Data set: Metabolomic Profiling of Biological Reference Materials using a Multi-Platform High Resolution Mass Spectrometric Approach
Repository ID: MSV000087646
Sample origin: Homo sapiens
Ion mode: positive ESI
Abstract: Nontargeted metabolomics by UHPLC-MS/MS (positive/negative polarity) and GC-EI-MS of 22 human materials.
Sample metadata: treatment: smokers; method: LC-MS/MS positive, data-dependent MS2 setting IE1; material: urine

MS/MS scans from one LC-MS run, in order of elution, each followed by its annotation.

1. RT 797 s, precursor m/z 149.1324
149.132 999 C11H17+ precursor
93.070 480 C7H9+ (loss of C4H8)
107.085 425 C8H11+ (loss of C3H6)
81.070 244 C6H9+ (loss of C5H8)
121.028 189
121.101 180 C9H13+ (loss of C2H4)
79.054 154 C6H7+ (loss of C5H10)
67.054 99 C5H7+ (loss of C6H10)
69.070 70 C5H9+ (loss of C6H8)
65.039 60 C5H5+ (loss of C6H12)
Call: Ion formula C11H17+; adduct and structure open.

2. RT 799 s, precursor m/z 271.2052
271.205 999 C19H27O+ precursor
253.195 943 C19H25+ (loss of H2O)
159.117 163 C12H15+
95.085 107 C7H11+
107.085 105 C8H11+
81.070 95 C6H9+
173.132 88 C13H17+ (loss of C6H10O)
197.132 85 C15H17+ (loss of C4H10O)
145.101 82 C11H13+
121.101 78 C9H13+
Call: Ion formula C19H27O+; adduct and structure open.

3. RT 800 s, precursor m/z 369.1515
199.021 999 C6H8NaO6+
193.120 336 C10H18NaO2+
181.011 178 C6H6NaO5+
369.151 173 C16H26NaO8+ precursor
161.132 29
95.086 24
147.117 24
351.232 22
Call: C16H26NaO8+; most likely C16H26O8 as [M+Na]+. No structure assigned.

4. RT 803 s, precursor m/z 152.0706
152.071 999 C8H10NO2+ precursor
110.060 633 C6H8NO+ (loss of C2H2O)
120.044 59 C7H6NO+ (loss of CH4O)
134.060 55 C8H8NO+ (loss of H2O)
128.974 40
146.974 31
108.089 29
124.076 24
110.096 22
82.073 21
Call: Ion formula C8H10NO2+; adduct and structure open.

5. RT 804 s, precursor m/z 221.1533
221.153 999 C14H21O2+ precursor
161.132 606 C12H17+ (loss of C2H4O2)
156.970 486
203.143 368 C14H19O+ (loss of H2O)
119.086 223 C9H11+
175.148 205 C13H19+ (loss of CH2O2)
81.070 200 C6H9+
203.180 187
95.086 180 C7H11+
107.086 162 C8H11+
Call: Ion formula C14H21O2+; adduct and structure open.

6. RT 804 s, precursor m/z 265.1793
265.179 999 C16H25O3+ precursor
247.169 390 C16H23O2+ (loss of H2O)
205.159 282 C14H21O+ (loss of C2H4O2)
219.174 181 C15H23O+ (loss of CH2O2)
229.159 115 C16H21O+ (loss of 2 H2O)
205.086 110
95.086 102 C7H11+
219.101 99
135.117 97 C10H15+
187.148 84 C14H19+ (loss of C2H6O3)
Call: Ion formula C16H25O3+; adduct and structure open.

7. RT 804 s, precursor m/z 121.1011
93.070 999 C7H9+ (loss of C2H4)
121.101 879 C9H13+ precursor
79.054 511 C6H7+ (loss of C3H6)
91.054 195 C7H7+ (loss of C2H6)
65.039 195 C5H5+ (loss of C4H8)
105.070 184 C8H9+ (loss of CH4)
67.055 82 C5H7+ (loss of C4H6)
95.049 79
111.044 64
55.055 54 C4H7+ (loss of C5H6)
Call: Ion formula C9H13+; adduct and structure open.

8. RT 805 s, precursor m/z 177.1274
177.127 999 C12H17O+ precursor
121.101 300 C9H13+ (loss of C3H4O)
93.070 237 C7H9+ (loss of C5H8O)
107.085 212 C8H11+ (loss of C4H6O)
135.117 188 C10H15+ (loss of C2H2O)
159.117 188 C12H15+ (loss of H2O)
95.085 160 C7H11+ (loss of C5H6O)
81.070 117 C6H9+ (loss of C6H8O)
149.132 115 C11H17+ (loss of CO)
79.054 112 C6H7+ (loss of C6H10O)
Call: Ion formula C12H17O+; adduct and structure open.

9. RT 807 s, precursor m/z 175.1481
175.148 999 C13H19+ precursor
119.086 300 C9H11+ (loss of C4H8)
133.101 253 C10H13+ (loss of C3H6)
147.117 141 C11H15+ (loss of C2H4)
105.070 121 C8H9+ (loss of C5H10)
93.070 74 C7H9+ (loss of C6H10)
131.085 68 C10H11+ (loss of C3H8)
91.054 59 C7H7+ (loss of C6H12)
132.958 55
81.070 52 C6H9+ (loss of C7H10)
Call: Ion formula C13H19+; adduct and structure open.

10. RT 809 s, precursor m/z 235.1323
235.132 999 C14H19O3+ precursor
217.122 558 C14H17O2+ (loss of H2O)
189.127 240 C13H17O+ (loss of CH2O2)
121.064 184 C8H9O+
175.112 178 C12H15O+ (loss of C2H4O2)
199.112 161 C14H15O+ (loss of 2 H2O)
175.148 140
217.194 134
217.157 128
133.101 111 C10H13+
Call: Ion formula C14H19O3+; adduct and structure open.

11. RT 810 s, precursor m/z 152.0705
152.071 999 C8H10NO2+ precursor
110.060 620 C6H8NO+ (loss of C2H2O)
146.974 48
134.105 30
96.081 28 C6H10N+ (loss of C2O2)
67.054 27 C5H7+ (loss of C3H3NO2)
128.975 27
88.004 22
87.863 20
60.026 18
Call: C8H10NO2+; most likely C8H9NO2 as [M+H]+. No structure assigned.
Ranked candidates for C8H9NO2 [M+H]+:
Acetaminophen, CC(=O)Nc1ccc(O)cc1 (23%)
2-Acetamidophenol, CC(=O)Nc1ccccc1O (5%)
other (72%)

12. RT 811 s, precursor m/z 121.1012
93.070 999 C7H9+ (loss of C2H4)
121.101 495 C9H13+ precursor
79.054 243 C6H7+ (loss of C3H6)
91.054 210 C7H7+ (loss of C2H6)
105.070 130 C8H9+ (loss of CH4)
65.039 111 C5H5+ (loss of C4H8)
95.049 91
67.054 55 C5H7+ (loss of C4H6)
53.039 50 C4H5+ (loss of C5H8)
55.055 42 C4H7+ (loss of C5H6)
Call: Ion formula C9H13+; adduct and structure open.

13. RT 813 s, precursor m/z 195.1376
135.117 999 C10H15+ (loss of C2H4O2)
177.127 625 C12H17O+ (loss of H2O)
195.138 499 C12H19O2+ precursor
112.967 449
107.085 360 C8H11+ (loss of C4H8O2)
93.070 335 C7H9+
149.132 306 C11H17+ (loss of CH2O2)
135.080 244 C9H11O+ (loss of C3H8O)
95.086 225 C7H11+
154.123 209
Call: Ion formula C12H19O2+; adduct and structure open.

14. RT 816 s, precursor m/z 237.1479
237.148 999 C14H21O3+ precursor
181.086 761 C10H13O3+ (loss of C4H8)
219.138 287 C14H19O2+ (loss of H2O)
135.081 195 C9H11O+
177.128 137 C12H17O+ (loss of C2H4O2)
95.085 125 C7H11+
191.143 117 C13H19O+ (loss of CH2O2)
121.101 107 C9H13+
81.070 90 C6H9+
219.174 84
Call: Ion formula C14H21O3+; adduct and structure open.

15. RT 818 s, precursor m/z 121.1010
93.070 999 C7H9+ (loss of C2H4)
121.101 865 C9H13+ precursor
79.054 409 C6H7+ (loss of C3H6)
105.070 275 C8H9+ (loss of CH4)
91.054 216 C7H7+ (loss of C2H6)
65.039 135 C5H5+ (loss of C4H8)
55.055 69 C4H7+ (loss of C5H6)
93.033 60
67.054 53 C5H7+ (loss of C4H6)
53.039 50 C4H5+ (loss of C5H8)
Call: Ion formula C9H13+; adduct and structure open.

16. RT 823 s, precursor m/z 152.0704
152.071 999 C8H10NO2+ precursor
110.060 662 C6H8NO+ (loss of C2H2O)
95.013 40 C5H3O2+ (loss of C3H7N)
128.974 39
124.076 28 C7H10NO+ (loss of CO)
81.070 25
96.089 23
92.100 21
67.054 20
Call: Ion formula C8H10NO2+; adduct and structure open.

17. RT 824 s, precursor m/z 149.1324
149.132 999 C11H17+ precursor
107.085 493 C8H11+ (loss of C3H6)
93.070 484 C7H9+ (loss of C4H8)
121.028 321
121.101 238 C9H13+ (loss of C2H4)
81.070 201 C6H9+ (loss of C5H8)
79.054 132 C6H7+ (loss of C5H10)
65.039 80 C5H5+ (loss of C6H12)
67.054 55 C5H7+ (loss of C6H10)
91.054 54 C7H7+ (loss of C4H10)
Call: Ion formula C11H17+; adduct and structure open.

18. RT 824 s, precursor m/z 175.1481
175.148 999 C13H19+ precursor
133.102 349 C10H13+ (loss of C3H6)
119.085 321 C9H11+ (loss of C4H8)
147.117 175 C11H15+ (loss of C2H4)
91.054 128 C7H7+ (loss of C6H12)
131.085 122 C10H11+ (loss of C3H8)
105.072 110
147.080 99
157.100 90
81.070 88 C6H9+ (loss of C7H10)
Call: Ion formula C13H19+; adduct and structure open.

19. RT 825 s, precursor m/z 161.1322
161.132 999 C12H17+ precursor
119.086 479 C9H11+ (loss of C3H6)
105.070 277 C8H9+ (loss of C4H8)
119.957 148
133.101 142 C10H13+ (loss of C2H4)
91.054 105 C7H7+ (loss of C5H10)
57.070 68 C4H9+
137.968 68
133.065 58
143.085 45
Call: Ion formula C12H17+; adduct and structure open.
Ranked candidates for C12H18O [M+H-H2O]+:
CC1(C)C2CC=C(C3(O)CC3)C1C2 (6%)
2-ethenyl-6-ethylidenebicyclo[2.2.2]octan-2-ol, C=CC1(O)CC2CCC1C(=CC)C2 (6%)
other (88%)

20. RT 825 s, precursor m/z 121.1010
93.070 999 C7H9+ (loss of C2H4)
121.101 836 C9H13+ precursor
79.054 370 C6H7+ (loss of C3H6)
105.070 288 C8H9+ (loss of CH4)
91.054 243 C7H7+ (loss of C2H6)
95.049 108
103.054 97
65.039 84 C5H5+ (loss of C4H8)
53.039 81 C4H5+ (loss of C5H8)
119.086 77
Call: Ion formula C9H13+; adduct and structure open.

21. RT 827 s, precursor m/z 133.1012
133.101 999 C10H13+ precursor
105.069 647 C8H9+ (loss of C2H4)
98.007 302
91.054 275 C7H7+ (loss of C3H6)
89.002 247
99.006 104
90.001 98
77.042 84
88.021 61
117.959 53
Call: Ion formula C10H13+; adduct and structure open.

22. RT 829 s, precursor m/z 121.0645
93.070 999 C7H9+ (loss of CO)
91.054 256 C7H7+ (loss of CH2O)
121.065 182 C8H9O+ precursor
95.049 93 C6H7O+ (loss of C2H2)
53.039 55 C4H5+ (loss of C4H4O)
79.054 31
105.045 21
Call: Ion formula C8H9O+; adduct and structure open.

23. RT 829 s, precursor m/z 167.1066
107.085 999 C8H11+ (loss of C2H4O2)
121.101 396 C9H13+ (loss of CH2O2)
149.096 341 C10H13O+ (loss of H2O)
167.105 230 C10H15O2+ precursor
93.070 197 C7H9+ (loss of C3H6O2)
79.054 195 C6H7+ (loss of C4H8O2)
124.051 162
142.061 137
152.062 127
125.964 121
Call: Ion formula C10H15O2+; adduct and structure open.
Ranked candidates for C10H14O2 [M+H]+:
C=C(C)C1CC(=O)C2(C)OC2C1 (12%)
Oxocamphor, CC1(C)C2CCC1(C=O)C(=O)C2 (7%)
other (81%)

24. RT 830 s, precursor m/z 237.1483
237.148 999 C14H21O3+ precursor
195.138 221 C12H19O2+ (loss of C2H2O)
219.138 163 C14H19O2+ (loss of H2O)
109.101 92 C8H13+
95.085 89 C7H11+
121.101 69 C9H13+
81.070 54 C6H9+
191.143 52 C13H19O+ (loss of CH2O2)
177.164 43
123.117 42 C9H15+
Call: Ion formula C14H21O3+; adduct and structure open.

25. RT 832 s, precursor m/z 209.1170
209.117 999 C12H17O3+ precursor
153.055 263 C8H9O3+ (loss of C4H8)
139.039 152 C7H7O3+ (loss of C5H10)
135.044 47 C8H7O2+ (loss of C4H10O)
57.070 37 C4H9+
117.959 33
135.970 13
185.997 11
191.107 10
85.065 9
Call: Ion formula C12H17O3+; adduct and structure open.

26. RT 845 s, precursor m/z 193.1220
193.122 999 C12H17O2+ precursor
137.060 153 C8H9O2+ (loss of C4H8)
57.070 103 C4H9+
133.101 44 C10H13+ (loss of C2H4O2)
175.148 41
95.086 34 C7H11+ (loss of C5H6O2)
109.065 21 C7H9O+ (loss of C5H8O)
133.826 18
150.102 18
97.076 18
Call: Ion formula C12H17O2+; adduct and structure open.
Ranked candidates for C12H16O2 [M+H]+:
7-butoxy-2,3-dihydro-1-benzofuran, CCCCOc1cccc2c1OCC2 (5%)
5-butyl-2,3-dihydro-1,4-benzodioxine, CCCCc1cccc2c1OCCO2 (5%)
other (90%)

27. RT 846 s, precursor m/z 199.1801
74.096 999 C4H12N+
199.180 832 C11H23N2O+ precursor
158.154 527 C9H20NO+ (loss of C2H3N)
100.076 317 C5H10NO+ (loss of C6H13N)
181.116 98
194.949 46
154.037 40
66.933 37
69.019 32
80.102 32
Call: Ion formula C11H23N2O+; adduct and structure open.

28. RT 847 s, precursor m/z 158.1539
158.154 999 C9H20NO+ precursor
102.091 253 C5H12NO+ (loss of C4H8)
57.070 55 C4H9+
115.964 20
117.959 14
100.076 11 C5H10NO+ (loss of C4H10)
133.975 10
72.101 8
54.956 7
Call: Ion formula C9H20NO+; adduct and structure open. Possibly formed in the source.

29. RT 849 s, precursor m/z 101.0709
60.045 999 C2H6NO+ (loss of C2H3N)
59.061 841 C2H7N2+ (loss of C2H2O)
101.071 161 C4H9N2O+ precursor
56.050 132 C3H6N+ (loss of CH3NO)
58.065 68 C3H8N+ (loss of HNCO)
84.081 57
59.930 50
55.055 37
70.065 32
84.044 23
Call: Tentative composition C4H9N2O+.

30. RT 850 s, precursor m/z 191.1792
135.117 999 C10H15+ (loss of C4H8)
191.179 993 C14H23+ precursor
121.101 347 C9H13+ (loss of C5H10)
108.904 216
149.133 190 C11H17+ (loss of C3H6)
95.086 175 C7H11+ (loss of C7H12)
107.086 163 C8H11+ (loss of C6H12)
83.085 156 C6H11+
149.931 110
109.101 107 C8H13+ (loss of C6H10)
Call: Ion formula C14H23+; adduct and structure open.
